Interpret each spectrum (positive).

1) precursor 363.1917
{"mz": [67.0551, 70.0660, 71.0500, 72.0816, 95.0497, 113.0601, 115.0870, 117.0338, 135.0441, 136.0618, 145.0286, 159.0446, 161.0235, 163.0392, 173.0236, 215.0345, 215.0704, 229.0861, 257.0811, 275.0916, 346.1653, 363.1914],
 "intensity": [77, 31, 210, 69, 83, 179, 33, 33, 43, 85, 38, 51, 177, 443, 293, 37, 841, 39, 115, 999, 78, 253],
 "assignment": ["C5H7+", "", "C4H7O+", "C4H10N+", "C6H7O+", "C6H9O2+", "", "", "C8H7O2+", "C4H10NO4+", "", "C10H7O2+", "C9H5O3+", "C9H7O3+", "", "", "C13H11O3+ loss of C6H16N2O2", "", "", "C15H15O5+ loss of C4H12N2", "C19H24NO5+ loss of NH3", "precursor"]}
Annotation: C19H27N2O5+; most likely C19H26N2O5 as [M+H]+. No structure assigned. Energy setting: 27.5.

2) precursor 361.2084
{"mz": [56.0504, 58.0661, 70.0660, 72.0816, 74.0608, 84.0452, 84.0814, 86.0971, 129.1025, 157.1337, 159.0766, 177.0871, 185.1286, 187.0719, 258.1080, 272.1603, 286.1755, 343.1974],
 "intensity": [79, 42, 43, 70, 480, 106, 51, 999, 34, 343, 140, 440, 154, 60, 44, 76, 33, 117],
 "assignment": ["C3H6N+", "C3H8N+", "C4H8N+", "C4H10N+", "C3H8NO+", "C4H6NO+", "C5H10N+", "C5H12N+", "", "C8H17N2O+", "C6H11N2O3+", "C6H13N2O4+ loss of C9H16N2O2", "C9H17N2O2+ loss of C6H12N2O4", "C7H11N2O4+ loss of C8H18N2O2", "", "", "", ""]}
Annotation: C15H29N4O6+; most likely C15H28N4O6 as [M+H]+. No structure assigned. Likely class: Polypeptides. Energy setting: 27.5.

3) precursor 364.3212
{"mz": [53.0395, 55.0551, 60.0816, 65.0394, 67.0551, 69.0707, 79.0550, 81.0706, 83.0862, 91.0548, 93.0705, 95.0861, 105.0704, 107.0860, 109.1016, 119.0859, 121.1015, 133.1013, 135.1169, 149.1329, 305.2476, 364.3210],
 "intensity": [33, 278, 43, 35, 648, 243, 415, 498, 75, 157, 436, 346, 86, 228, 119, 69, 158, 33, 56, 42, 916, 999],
 "assignment": ["", "C4H7+", "C3H10N+", "", "C5H7+", "C5H9+", "C6H7+", "C6H9+", "C6H11+", "C7H7+", "C7H9+", "C7H11+", "C8H9+", "C8H11+", "C8H13+", "C9H11+", "C9H13+", "", "C10H15+", "C11H17+", "C20H33O2+ loss of C3H9N", "precursor"]}
Annotation: C23H42NO2+; most likely C23H42NO2 as [M]+. No structure assigned. Energy setting: 27.5.

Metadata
Source given for the study: Lycium chinense
Instrument: Q Exactive
Study: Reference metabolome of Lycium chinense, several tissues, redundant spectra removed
